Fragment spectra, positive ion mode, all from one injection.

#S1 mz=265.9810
strong (>30%): 223.9706 [C9H7BrNO+ loss of C2H2O] 117.0571 [C8H7N+•] 265.9809 [C11H9BrNO2+ (precursor)]
medium (5-30%): 143.0729 [C10H9N+•] 187.0632
weak (<5%): 195.9755 121.0647 169.0526 234.1603 248.1643 219.9745 145.0516 258.9062 246.2720 188.1154
C11H9BrNO2+; most likely C11H8BrNO2 as [M+H]+. No structure assigned. RT 168 s.

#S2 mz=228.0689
strong (>30%): 228.0688 [C10H14NO3S+ (precursor)] 105.0698 [C8H9+]
medium (5-30%): 97.0107 [C5H5S+] 139.0575 [C8H11S+ loss of C2H3NO3] 123.0804 [C8H11O+] 167.0525 [C9H11OS+ loss of CH3NO2] 125.0419 [C7H9S+] 79.0544 [C6H7+] 133.0648 [C9H9O+ loss of CH5NO2S] 157.0682 [C8H13OS+ loss of C2HNO2] 95.0855 [C7H11+] 111.0261 [C6H7S+] 143.0161 [C6H7O2S+ loss of C4H7NO] 109.0646 [C7H9O+] 125.0053 [C6H5OS+] 151.0755 [C9H11O2+ loss of CH3NOS] 115.0212 [C5H7OS+] 107.0852 [C8H11+]
weak (<5%): 91.0542 [C7H7+] 81.0700 [C6H9+] 131.0159 [C5H7O2S+ loss of C5H7NO] 196.1448 185.0635 [C9H13O2S+ loss of HNCO] 168.1382 99.0262 [C5H7S+] 93.0701 [C7H9+] 168.1127 143.0520 [C7H11OS+ loss of C3H3NO2] 95.0493 [C6H7O+] 58.9954 [C2H3S+] 70.0654 [C4H8N+] 55.0547 [C4H7+] 60.0559 65.0389 [C5H5+] 67.0546 [C5H7+] 55.0183 [C3H3O+]
Ion formula probably C10H14NO3S+. RT 169 s.

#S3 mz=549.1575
strong (>30%): 549.1560 [C24H30NaO13+ (precursor)] 89.0597 [C4H9O2+] 206.0551 [C9H11NaO4+•]
medium (5-30%): 133.0853 [C6H13O3+] 207.0629 [C9H12NaO4+] 365.0837 [C15H18NaO9+] 60.0560 216.1705 87.0441 [C4H7O2+] 177.1117 [C8H17O4+] 90.0631 427.1631 293.0137 [C9H9O11+] 188.0120
weak (<5%): 62.9939
C24H30NaO13+; most likely C24H30O13 as [M+Na]+. No structure assigned. RT 171 s.
Ranked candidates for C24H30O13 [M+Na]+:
  0.18 COc1cc(C(=O)OCC2OC(Oc3c(OC)cc(CO)cc3OC)C(O)C(O)C2O)cc(OC)c1O (in silico)
  0.03 COc1cc(C(=O)OCC2OC(Oc3cc(OC)c(OC)c(OC)c3)C(O)C(O)C2O)cc(OC)c1O
  0.79 something else

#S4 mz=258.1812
strong (>30%): 258.1811 [C12H24N3O3+ (precursor)] 226.1548 [C11H20N3O2+ loss of CH4O]
medium (5-30%): 158.1174 [C8H16NO2+] 240.1706 [C12H22N3O2+ loss of H2O] 172.1330 [C9H18NO2+ loss of C3H6N2O]
weak (<5%): 60.0561 140.1071 [C8H14NO+] 154.1223 149.0959 121.1010 95.0855 71.0495 184.1325
C12H24N3O3+; most likely C12H23N3O3 as [M+H]+. No structure assigned. RT 171 s.

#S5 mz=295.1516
strong (>30%): 295.1516 [C14H24NaO5+ (precursor)]
medium (5-30%): 209.1171 [C12H17O3+ loss of C2H7NaO2] 125.0597 [C7H9O2+] 127.1115 [C8H15O+] 163.1113 [C11H15O+] 191.1069 [C12H15O2+] 151.0386 [C8H7O3+] 121.1013 [C9H13+] 95.0854 [C7H11+]
weak (<5%): 277.1802 69.0337 [C4H5O+] 71.0494 [C4H7O+] 109.0648 [C7H9O+] 81.0337 [C5H5O+] 97.0648 [C6H9O+] 237.1095 [C11H18NaO4+ loss of C3H6O] 93.0697 [C7H9+] 155.1069 [C9H15O2+] 123.0807 [C8H11O+] 99.0806 [C6H11O+] 181.1217 [C11H17O2+] 277.1451 99.0438 [C5H7O2+] 195.0991 [C9H16NaO3+] 81.0700 [C6H9+] 153.0914 [C9H13O2+] 161.0960 [C11H13O+] 149.0963 [C10H13O+] 111.0803 [C7H11O+] 135.1162 [C10H15+] 121.0649 [C8H9O+] 105.0698 [C8H9+] 113.0596 [C6H9O2+] 85.0648 [C5H9O+] 119.0855 [C9H11+] 159.1177 [C12H15+]
Composition C14H24NaO5+; not identified further. Another ion of the same compound would help confirm this. RT 173 s.

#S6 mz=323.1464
strong (>30%): 323.1461 [C15H24NaO6+ (precursor)]
medium (5-30%): 305.1360 [C15H22NaO5+ loss of H2O]
weak (<5%): 99.0439 [C5H7O2+] 109.0648 [C7H9O+] 305.1711 153.0907 [C9H13O2+] 265.1056 121.0646 [C8H9O+] 123.0802 [C8H11O+] 135.0800 [C9H11O+] 111.0803 [C7H11O+] 287.1625 161.0965 [C11H13O+] 149.0960 [C10H13O+] 125.0958 [C8H13O+] 261.1453 [C14H22NaO3+ loss of CH2O3] 84.0812 177.0903 [C11H13O2+] 123.1172 [C9H15+] 95.0855 [C7H11+] 71.0493 [C4H7O+] 141.0903 [C8H13O2+] 308.2697 109.0786 167.0688 [C7H12NaO3+] 59.0495 [C3H7O+]
C15H24NaO6+; most likely C15H24O6 as [M+Na]+. No structure assigned. RT 174 s.

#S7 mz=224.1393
strong (>30%): 224.1396 [C11H18N3O2+ (precursor)]
medium (5-30%): 206.1290 [C11H16N3O+ loss of H2O] 126.0661 [C5H8N3O+ loss of C6H10O] 180.1499 [C10H18N3+ loss of CO2] 178.1339 [C10H16N3+ loss of CH2O2]
weak (<5%): 164.1183 [C9H14N3+ loss of C2H4O2] 149.0586 99.0441 [C5H7O2+] 207.1143 109.0648 [C7H9O+] 87.9504 123.0799 [C8H11O+] 105.0702 [C8H9+] 155.9744 62.0237 [CH4NO2+] 67.0170 [C4H3O+]
C11H18N3O2+; most likely C11H17N3O2 as [M+H]+. No structure assigned. RT 179 s.

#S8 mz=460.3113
strong (>30%): 89.0597 [C4H9O2+] 133.0858 [C6H13O3+]
medium (5-30%): 327.2010 [C14H31O8+] 102.0913 59.0496 [C3H7O+] 177.1122 [C8H17O4+] 385.2438 [C17H37O9+ loss of C3H9NO]
weak (<5%): 87.0441 [C4H7O2+] 239.1493 283.1750 103.0754 123.1169 443.2826 221.1388
Composition C20H46NO10+; not identified further. RT 184 s.

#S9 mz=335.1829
strong (>30%): 335.1830 [C17H28NaO5+ (precursor)] 277.1409 [C14H22NaO4+ loss of C3H6O]
weak (<5%): 125.0962 [C8H13O+] 317.1751 135.0806 [C9H11O+] 99.0440 [C5H7O2+] 95.0857 [C7H11+] 93.0698 [C7H9+] 107.0857 [C8H11+] 133.0761 159.1167 317.2098 71.0495 149.0954 109.0651 314.8122 251.1256 259.2202 123.0798 299.2030 74.0824
C17H28NaO5+; most likely C17H28O5 as [M+Na]+. No structure assigned. RT 185 s.

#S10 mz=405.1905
strong (>30%): 167.0701 [C9H11O3+]
medium (5-30%): 193.0857 [C11H13O3+] 163.0752 [C10H11O2+] 161.0596 [C10H9O2+] 131.0491 [C9H7O+] 107.0490 [C7H7O+]
weak (<5%): 181.0856 [C10H13O3+] 133.0646 [C9H9O+] 151.0752 179.0701 355.1540 137.0596 323.1271 177.0907 105.0698 187.0753 145.0647 219.1013
Composition C22H29O7+; not identified further. RT 190 s.

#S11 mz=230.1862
strong (>30%): 198.1599 [C10H20N3O+ loss of CH4O] 230.1862 [C11H24N3O2+ (precursor)] 180.1494 [C10H18N3+ loss of CH6O2]
medium (5-30%): 60.0560 130.1226 [C7H16NO+] 138.1274 [C9H16N+ loss of C2H8N2O2] 69.0450 [C3H5N2+] 171.1378 [C10H19O2+ loss of CH5N3] 139.1117 [C9H15O+ loss of C2H9N3O]
weak (<5%): 155.1177 [C8H15N2O+ loss of C3H9NO] 96.0555 [C4H6N3+] 69.0700 156.1379 181.1336
Composition C11H24N3O2+; not identified further. RT 191 s.

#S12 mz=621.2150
strong (>30%): 621.2150 [C28H38NaO14+ (precursor)] 220.0342 [C9H9NaO5+•]
medium (5-30%): 365.0840 [C15H18NaO9+] 176.0442 [C8H9NaO3+•] 204.0758 [C10H13NaO3+•] 203.0315 [C9H8NaO4+]
weak (<5%): 337.0896 [C14H18NaO8+] 439.1219 347.0742 [C15H16NaO8+] 181.0497 [C9H9O4+] 383.0934 381.0793 [C15H18NaO10+] 221.0410 [C9H10NaO5+] 423.1244 351.0686 319.0771 192.0394 279.1194
C28H38NaO14+; most likely C28H38O14 as [M+Na]+. No structure assigned. RT 193 s.

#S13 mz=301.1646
strong (>30%): 121.1011 [C9H13+] 163.1117 [C11H15O+] 301.1638 [C15H25O6+ (precursor)] 245.1384 [C12H21O5+ loss of C3H4O] 145.1011 [C11H13+] 135.1168 [C10H15+] 181.0496 93.0698 [C7H9+] 139.1115 [C9H15O+] 227.1273 [C12H19O4+ loss of C3H6O2] 67.0546 [C5H7+] 107.0491 [C7H7O+]
medium (5-30%): 79.0544 [C6H7+] 181.1222 [C11H17O2+] 81.0700 [C6H9+] 173.0958 [C12H13O+] 111.0438 [C6H7O2+] 191.1064 [C12H15O2+] 107.0855 [C8H11+] 57.0340 [C3H5O+] 119.0856 [C9H11+] 95.0854 [C7H11+] 91.0541 [C7H7+] 149.0961 [C10H13O+] 97.0649 [C6H9O+] 153.1277 [C10H17O+] 131.0851 [C10H11+] 117.0698 [C9H9+] 83.0493 [C5H7O+] 69.0701 [C5H9+] 95.0492 [C6H7O+] 111.1166 [C8H15+] 209.1167 [C12H17O3+ loss of C3H8O3] 125.0599 [C7H9O2+] 145.0647 [C10H9O+] 185.1170 [C10H17O3+]
Composition C15H25O6+; not identified further. RT 194 s.

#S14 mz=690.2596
strong (>30%): 181.0493 [C9H9O4+]
medium (5-30%): 185.0809 [C9H13O4+] 85.0284 [C4H5O2+] 199.0601 [C9H11O5+] 129.0543 [C6H9O3+] 343.1041
weak (<5%): 325.0924 [C15H17O8+] 164.0918 [C6H14NO4+] 71.0494 [C4H7O+] 146.0814 309.0950 153.0548 155.0702 395.7190 200.1155 222.1430 57.0066
C30H44NO17+; most likely C30H40O17 as [M+NH4]+. No structure assigned. RT 195 s.
Ranked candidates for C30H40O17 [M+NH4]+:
  0.07 COc1cc(OC)c(OC2OC(COC(=O)c3cc(OC)c(OC4OC(C)C(O)C(O)C4O)c(OC)c3)C(O)C(O)C2O)c(OC)c1 (in silico)
  0.06 COc1cc(OC2OC(COC(=O)c3cc(OC)c(OC4OC(C)C(O)C(O)C4O)c(OC)c3)C(O)C(O)C2O)cc(OC)c1OC (in silico)
  0.87 something else

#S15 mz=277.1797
strong (>30%): 277.1796 [C17H25O3+ (precursor)] 201.1272 [C14H17O+ loss of C3H8O2] 135.0803 [C9H11O+] 125.0959 [C8H13O+] 259.1691 [C17H23O2+ loss of H2O] 149.0960 [C10H13O+] 99.0440 [C5H7O2+] 107.0853 [C8H11+] 159.1169 [C12H15+] 109.0647 [C7H9O+] 123.0804 [C8H11O+]
medium (5-30%): 219.1380 [C14H19O2+ loss of C3H6O] 161.0960 93.0698 [C7H9+] 95.0856 [C7H11+] 199.1480 119.0857 [C9H11+] 133.1011 [C10H13+] 157.1012 [C12H13+] 99.0804 [C6H11O+] 131.0855 [C10H11+] 217.1590 [C15H21O+ loss of C2H4O2] 241.1588 [C17H21O+ loss of 2 H2O] 111.0802 137.0961 105.0698 [C8H9+] 121.0647 [C8H9O+] 173.1328 [C13H17+] 109.1014 [C8H13+] 143.0855 [C11H11+] 177.1272 [C12H17O+] 121.1012 [C9H13+] 71.0495 175.1116 [C12H15O+] 69.0338 [C4H5O+] 171.1168
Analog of 7alpha-Hydroxydehydrocostus lactone (C=C1CCC2(O)C(=C)C(=O)OC2C2C(=C)CCC12); mass difference +30.0470, +C2H6. Ion C17H25O3+, neutral C17H24O3. The link is tentative. RT 201 s.

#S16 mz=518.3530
strong (>30%): 59.0496 [C3H7O+] 89.0597 [C4H9O2+] 133.0860 [C6H13O3+]
medium (5-30%): 117.0908 [C6H13O2+] 327.2017 [C14H31O8+] 177.1121 [C8H17O4+] 448.8028 151.1297 175.1331 [C9H19O3+] 140.0935 167.1877
C23H52NO11+; most likely C23H48O11 as [M+NH4]+. No structure assigned. RT 204 s.
Ranked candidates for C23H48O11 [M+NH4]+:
  0.16 CC(CO)OCC(C)OCC(C)OCCOCCOCCOCCOCCOCCOCCO (in silico)
  0.84 something else

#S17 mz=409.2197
strong (>30%): 409.2178 [C20H34NaO7+ (precursor)] 251.1253 [C12H20NaO4+] 309.1671 [C15H26NaO5+]
medium (5-30%): 291.1569 [C15H24NaO4+] 391.2084 [C20H32NaO6+ loss of H2O] 293.1371 125.0959 [C8H13O+] 107.0855 [C8H11+] 99.0440 [C5H7O2+] 85.0649 [C5H9O+] 109.1010 [C8H13+] 109.0649 [C7H9O+] 135.0801 [C9H11O+] 167.0679 [C7H12NaO3+] 121.0645 [C8H9O+] 101.0596 [C5H9O2+] 149.0966 [C10H13O+] 127.1116 [C8H15O+] 123.0801 [C8H11O+] 155.1065 [C9H15O2+] 265.1410 [C13H22NaO4+] 83.0493 [C5H7O+] 93.0698 [C7H9+] 81.0701 [C6H9+] 95.0490 [C6H7O+] 105.0702 [C8H9+] 159.1166 [C12H15+] 123.0417 [C5H8NaO2+]
weak (<5%): 157.1013 [C12H13+] 137.0953 [C9H13O+] 233.1127 133.1010 [C10H13+] 165.0905 [C10H13O2+] 179.1070 [C11H15O2+] 55.0546 [C4H7+] 163.1121 [C11H15O+]
C20H34NaO7+; most likely C20H34O7 as [M+Na]+. No structure assigned. RT 217 s.
Ranked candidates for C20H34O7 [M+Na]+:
  0.12 oleandolide, CC1CC2(CO2)C(=O)C(C)C(O)C(C)C(C)OC(=O)C(C)C(O)C(C)C1O
  0.03 CCC1OC(=O)C(C)C(O)C(C)C(O)C(C)=CC(C)C(=O)CC(O)C1(C)O
  0.85 something else

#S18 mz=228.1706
strong (>30%): 158.1539 [C9H20NO+ loss of C2H2N2O] 130.1225 [C7H16NO+ loss of C4H6N2O] 182.1287 [C9H16N3O+ loss of C2H6O] 228.1707 [C11H22N3O2+ (precursor)]
medium (5-30%): 112.1120 [C7H14N+] 200.1756 [C10H22N3O+ loss of CO] 95.0855 [C7H11+] 60.0561 85.0648 [C5H9O+] 98.0348 [C3H4N3O+] 113.0959 [C7H13O+]
weak (<5%): 57.0340 [C3H5O+] 154.1339 112.0504 200.1390
Composition C11H22N3O2+; not identified further. Another ion of the same compound would help confirm this. RT 221 s.

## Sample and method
Source given for the study: environmental samples
Acquired on: Q Exactive
Method: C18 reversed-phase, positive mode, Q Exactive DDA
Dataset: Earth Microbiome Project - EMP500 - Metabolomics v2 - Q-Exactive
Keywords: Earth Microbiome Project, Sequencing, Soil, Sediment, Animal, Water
